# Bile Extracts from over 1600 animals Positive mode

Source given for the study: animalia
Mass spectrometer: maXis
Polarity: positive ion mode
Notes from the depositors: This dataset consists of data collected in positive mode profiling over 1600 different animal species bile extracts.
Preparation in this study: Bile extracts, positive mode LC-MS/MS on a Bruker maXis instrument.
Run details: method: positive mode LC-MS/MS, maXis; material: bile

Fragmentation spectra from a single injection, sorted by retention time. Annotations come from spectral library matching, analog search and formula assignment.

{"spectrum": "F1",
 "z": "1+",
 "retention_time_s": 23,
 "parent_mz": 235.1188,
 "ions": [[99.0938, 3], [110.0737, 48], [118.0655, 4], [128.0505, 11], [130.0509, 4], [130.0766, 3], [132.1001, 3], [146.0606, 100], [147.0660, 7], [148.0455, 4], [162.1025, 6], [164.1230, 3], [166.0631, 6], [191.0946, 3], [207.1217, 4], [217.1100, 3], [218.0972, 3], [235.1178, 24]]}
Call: Ion formula C11H15N4O2+; adduct and structure open.
Peaks:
- 128.0505: C9H6N+
- 146.0606: C9H8NO+ (loss of C2H7N3O)
- 162.1025: C9H12N3+ (loss of C2H3NO2)
- 207.1217: C10H15N4O+ (loss of CO)
- 235.1178: C11H15N4O2+ (precursor)

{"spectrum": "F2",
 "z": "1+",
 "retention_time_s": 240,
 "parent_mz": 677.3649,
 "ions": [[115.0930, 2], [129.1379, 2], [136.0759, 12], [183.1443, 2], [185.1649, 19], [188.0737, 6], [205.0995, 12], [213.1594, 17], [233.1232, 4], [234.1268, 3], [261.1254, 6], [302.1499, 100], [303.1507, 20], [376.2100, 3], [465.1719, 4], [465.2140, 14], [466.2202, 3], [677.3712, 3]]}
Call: C36H49N6O7+; most likely C36H48N6O7 as [M+H]+. No structure assigned.
Possible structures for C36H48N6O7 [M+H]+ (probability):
- CCC(C)C(N)C(=O)NC(C(=O)NC(Cc1ccc(O)cc1)C(=O)N1CCCC1C(=O)NC(Cc1c[nH]c2ccccc12)C(=O)O)C(C)C 0.20
- CCC(C)C(NC(=O)C(N)C(C)C)C(=O)NC(Cc1ccc(O)cc1)C(=O)N1CCCC1C(=O)NC(Cc1c[nH]c2ccccc12)C(=O)O (in silico) 0.13
- other 0.67
Peaks:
- 136.0759: C8H10NO+
- 185.1649: C10H21N2O+
- 205.0995: C16H13+
- 213.1594: C11H21N2O2+
- 302.1499: C16H20N3O3+
- 465.2140: C25H29N4O5+
- 677.3712: C36H49N6O7+ (precursor)

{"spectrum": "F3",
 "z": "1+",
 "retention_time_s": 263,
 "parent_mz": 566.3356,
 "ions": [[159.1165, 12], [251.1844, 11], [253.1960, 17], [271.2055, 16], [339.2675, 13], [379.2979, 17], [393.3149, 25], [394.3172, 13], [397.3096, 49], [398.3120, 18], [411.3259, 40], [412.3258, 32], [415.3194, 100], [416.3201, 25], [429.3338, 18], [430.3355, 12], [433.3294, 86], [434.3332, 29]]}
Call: Ion formula C27H52NO9S+; adduct and structure open. Another ion of the same compound would help confirm this.
Peaks:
- 159.1165: C12H15+
- 271.2055: C19H27O+
- 339.2675: C24H35O+
- 393.3149: C25H45OS+
- 394.3172: C20H44NO6+
- 397.3096: C24H45O2S+
- 411.3259: C25H47O2S+
- 412.3258: C24H46NO2S+
- 415.3194: C24H47O3S+
- 430.3355: C24H48NO3S+

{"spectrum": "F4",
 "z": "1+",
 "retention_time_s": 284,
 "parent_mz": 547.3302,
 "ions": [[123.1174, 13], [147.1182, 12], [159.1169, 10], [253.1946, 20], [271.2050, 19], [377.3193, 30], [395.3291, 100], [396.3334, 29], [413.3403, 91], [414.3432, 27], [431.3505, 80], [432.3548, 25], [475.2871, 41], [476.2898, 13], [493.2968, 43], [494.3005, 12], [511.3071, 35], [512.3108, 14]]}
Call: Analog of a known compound (CC(CCCC(C)(O)COS(=O)(=O)O)C1CCC2C3C(O)CC4CC(O)CCC4(C)C3CC(O)C12C); mass difference +14.0157, +CH2. Formula C28H50O8S, [M+H]+. Likely change: one more CH2 (methylated form or homolog). The formula is firmer than the structure.
Peaks:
- 123.1174: C9H15+
- 159.1169: C12H15+
- 253.1946: C19H25+
- 271.2050: C19H27O+
- 413.3403: C25H49O2S+
- 431.3505: C25H51O3S+
- 475.2871: C28H43O4S+ (loss of H8O4)
- 493.2968: C28H45O5S+ (loss of 3 H2O)
- 511.3071: C28H47O6S+ (loss of 2 H2O)

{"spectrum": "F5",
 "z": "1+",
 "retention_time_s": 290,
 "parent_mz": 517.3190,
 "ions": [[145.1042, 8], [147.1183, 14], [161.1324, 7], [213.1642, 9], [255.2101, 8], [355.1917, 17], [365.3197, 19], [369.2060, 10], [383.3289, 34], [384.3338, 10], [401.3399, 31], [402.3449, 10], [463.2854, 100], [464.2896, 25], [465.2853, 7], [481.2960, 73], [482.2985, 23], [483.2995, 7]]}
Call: C27H49O7S+; most likely C27H48O7S as [M+H]+. No structure assigned.
Possible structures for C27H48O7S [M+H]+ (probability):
- CC(CCCC(C)C1CCC2C3C(O)CC4CC(O)CCC4(C)C3CC(O)C12C)COS(=O)(=O)O (in silico) 0.11
- other 0.89
Peaks:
- 145.1042: C8H17S+
- 161.1324: C12H17+
- 213.1642: C16H21+
- 255.2101: C19H27+
- 355.1917: C19H31O4S+
- 365.3197: C24H45S+
- 369.2060: C20H33O4S+
- 463.2854: C27H43O4S+ (loss of 3 H2O)
- 465.2853: C23H45O7S+ (loss of C4H4)
- 481.2960: C27H45O5S+ (loss of 2 H2O)

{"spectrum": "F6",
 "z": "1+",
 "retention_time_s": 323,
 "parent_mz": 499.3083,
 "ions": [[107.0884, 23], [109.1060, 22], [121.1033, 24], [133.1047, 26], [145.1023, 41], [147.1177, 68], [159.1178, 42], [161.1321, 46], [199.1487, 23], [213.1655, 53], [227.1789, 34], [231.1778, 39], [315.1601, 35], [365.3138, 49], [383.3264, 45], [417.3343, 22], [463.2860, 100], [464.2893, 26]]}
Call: Ion formula C27H47O6S+; adduct and structure open.
Peaks:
- 133.1047: C7H17S+
- 145.1023: C11H13+
- 147.1177: C11H15+
- 159.1178: C12H15+
- 161.1321: C12H17+
- 199.1487: C15H19+
- 227.1789: C17H23+
- 231.1778: C13H27OS+
- 315.1601: C16H27O4S+
- 417.3343: C27H45O3+ (loss of H2O3S)
- 463.2860: C27H43O4S+ (loss of 2 H2O)

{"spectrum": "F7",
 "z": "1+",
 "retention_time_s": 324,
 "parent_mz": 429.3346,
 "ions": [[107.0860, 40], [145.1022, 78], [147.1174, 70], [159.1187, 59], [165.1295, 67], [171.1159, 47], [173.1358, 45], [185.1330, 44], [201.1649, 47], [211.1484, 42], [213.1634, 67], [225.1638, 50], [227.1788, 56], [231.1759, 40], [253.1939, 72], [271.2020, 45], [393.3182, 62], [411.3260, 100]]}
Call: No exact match. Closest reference: 5beta-Cholestane-3alpha,7alpha,12alpha,26-tetrol, CC(CO)CCCC(C)C1CCC2C3C(O)CC4CC(O)CCC4(C)C3CC(O)C12C ([M+H-2H2O]+ 401.3414), shifted by +27.9949 (+CO). That gives C28H45O3+. The formula is firmer than the structure.
Peaks:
- 107.0860: C8H11+
- 145.1022: C11H13+
- 147.1174: C11H15+
- 171.1159: C13H15+
- 185.1330: C14H17+
- 201.1649: C15H21+
- 211.1484: C16H19+
- 213.1634: C16H21+
- 225.1638: C17H21+
- 227.1788: C17H23+
- 231.1759: C16H23O+
- 253.1939: C19H25+
- 411.3260: C28H43O2+ (loss of H2O)

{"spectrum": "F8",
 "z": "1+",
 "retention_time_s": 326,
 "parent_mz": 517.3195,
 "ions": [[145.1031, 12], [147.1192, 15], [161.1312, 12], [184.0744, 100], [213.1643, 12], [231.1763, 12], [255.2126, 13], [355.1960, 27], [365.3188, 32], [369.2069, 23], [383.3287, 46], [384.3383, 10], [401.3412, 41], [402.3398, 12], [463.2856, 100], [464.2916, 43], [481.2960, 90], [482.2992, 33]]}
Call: C27H49O7S+ fits the precursor and fragments; [M+H]+ of C27H48O7S. Structure not assigned.
Peaks:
- 145.1031: C8H17S+
- 147.1192: C8H19S+
- 161.1312: C12H17+
- 213.1643: C16H21+
- 231.1763: C13H27OS+
- 355.1960: C19H31O4S+
- 369.2069: C20H33O4S+
- 401.3412: C24H49O2S+
- 463.2856: C27H43O4S+ (loss of 3 H2O)
- 481.2960: C27H45O5S+ (loss of 2 H2O)

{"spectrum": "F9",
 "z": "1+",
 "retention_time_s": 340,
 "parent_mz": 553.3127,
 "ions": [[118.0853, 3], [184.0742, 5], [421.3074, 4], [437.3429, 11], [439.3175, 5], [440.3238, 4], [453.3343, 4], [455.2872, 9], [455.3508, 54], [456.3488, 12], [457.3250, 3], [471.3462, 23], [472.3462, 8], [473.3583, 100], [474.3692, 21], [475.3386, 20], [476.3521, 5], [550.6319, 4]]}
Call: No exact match. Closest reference: a known compound, CC(CCCC(C)(O)COS(=O)(=O)O)C1CCC2C3C(O)CC4CC(O)CCC4(C)C3CC(O)C12C ([M+Na]+ 555.2962), shifted by -1.9793 (+CH2 -O). So [M+Na]+ of C28H50O7S. The scaffold is a hypothesis.
Peaks:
- 455.3508: C28H48NaO3+ (loss of H2O4S)
- 457.3250: C27H46NaO4+ (loss of CH4O3S)
- 471.3462: C28H48NaO4+ (loss of H2O3S)
- 473.3583: C28H50NaO4+ (loss of SO3)
- 475.3386: C27H48NaO5+ (loss of CH2O2S)

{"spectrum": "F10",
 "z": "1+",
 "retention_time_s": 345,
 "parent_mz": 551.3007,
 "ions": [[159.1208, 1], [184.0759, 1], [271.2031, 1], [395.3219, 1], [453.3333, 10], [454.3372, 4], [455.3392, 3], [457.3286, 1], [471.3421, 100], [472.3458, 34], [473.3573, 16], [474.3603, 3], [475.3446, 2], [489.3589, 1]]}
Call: C28H48NaO7S+; most likely C28H48O7S as [M+Na]+. No structure assigned. Class: Steroids and steroid derivatives.
Peaks:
- 453.3333: C28H46NaO3+ (loss of H2O4S)
- 471.3421: C28H48NaO4+ (loss of SO3)

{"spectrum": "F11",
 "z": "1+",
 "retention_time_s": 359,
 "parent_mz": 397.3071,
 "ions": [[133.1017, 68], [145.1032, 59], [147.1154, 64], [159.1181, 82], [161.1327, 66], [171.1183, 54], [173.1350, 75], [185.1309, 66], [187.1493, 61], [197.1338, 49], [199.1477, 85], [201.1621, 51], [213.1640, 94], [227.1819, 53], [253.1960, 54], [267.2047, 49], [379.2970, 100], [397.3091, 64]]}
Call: Ion formula C27H41O2+; adduct and structure open.
Peaks:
- 133.1017: C10H13+
- 147.1154: C11H15+
- 159.1181: C12H15+
- 161.1327: C12H17+
- 185.1309: C14H17+
- 187.1493: C14H19+
- 197.1338: C15H17+
- 199.1477: C15H19+
- 201.1621: C15H21+
- 213.1640: C16H21+
- 253.1960: C19H25+
- 379.2970: C27H39O+ (loss of H2O)
- 397.3091: C27H41O2+ (precursor)

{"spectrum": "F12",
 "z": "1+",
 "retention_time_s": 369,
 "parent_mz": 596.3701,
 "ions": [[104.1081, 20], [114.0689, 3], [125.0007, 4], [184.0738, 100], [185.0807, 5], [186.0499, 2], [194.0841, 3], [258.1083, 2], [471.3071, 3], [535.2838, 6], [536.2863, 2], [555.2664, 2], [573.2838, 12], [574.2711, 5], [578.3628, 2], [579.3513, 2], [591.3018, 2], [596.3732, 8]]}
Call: Fragments are those of a lysophosphatidylcholine. Mass fits LPC 24:6, C32H54NO7P, as [M+H]+.
Peaks:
- 104.1081: C5H14NO+
- 185.0807: C9H13O4+
- 596.3732: C32H55NO7P+ (precursor)

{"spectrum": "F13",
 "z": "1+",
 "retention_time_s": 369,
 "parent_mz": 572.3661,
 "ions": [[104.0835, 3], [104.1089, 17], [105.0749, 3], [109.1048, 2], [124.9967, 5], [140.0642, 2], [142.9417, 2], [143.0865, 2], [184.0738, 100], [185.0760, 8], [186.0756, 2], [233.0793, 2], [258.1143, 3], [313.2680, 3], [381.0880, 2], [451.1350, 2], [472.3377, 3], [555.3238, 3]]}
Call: Level 3: C30H54NO7P | [M+H]+ | LPC 22:4 or isomer. The chain is known only by its carbons and double bonds.
Peaks:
- 258.1143: C15H16NO3+

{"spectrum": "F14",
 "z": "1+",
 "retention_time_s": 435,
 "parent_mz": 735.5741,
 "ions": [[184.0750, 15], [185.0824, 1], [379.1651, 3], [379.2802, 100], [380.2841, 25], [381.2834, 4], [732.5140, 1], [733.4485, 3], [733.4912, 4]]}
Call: Ion formula C42H80NaO8+; adduct and structure open.
